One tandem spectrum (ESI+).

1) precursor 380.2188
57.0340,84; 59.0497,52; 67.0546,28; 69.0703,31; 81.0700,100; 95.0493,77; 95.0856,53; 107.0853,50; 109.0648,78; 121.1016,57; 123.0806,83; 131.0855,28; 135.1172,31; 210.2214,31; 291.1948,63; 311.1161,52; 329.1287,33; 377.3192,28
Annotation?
Ion formula C18H35ClNO5+; adduct and structure open. This ion alone may not settle the call. Confidence 0.91. It comes off at 203 s.

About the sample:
Source given for the study: environmental samples
Instrument: Q Exactive
Preparation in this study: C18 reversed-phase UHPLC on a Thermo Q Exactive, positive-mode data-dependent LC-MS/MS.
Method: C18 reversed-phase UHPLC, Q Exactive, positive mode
Data set: EMP 500 Metabolomics
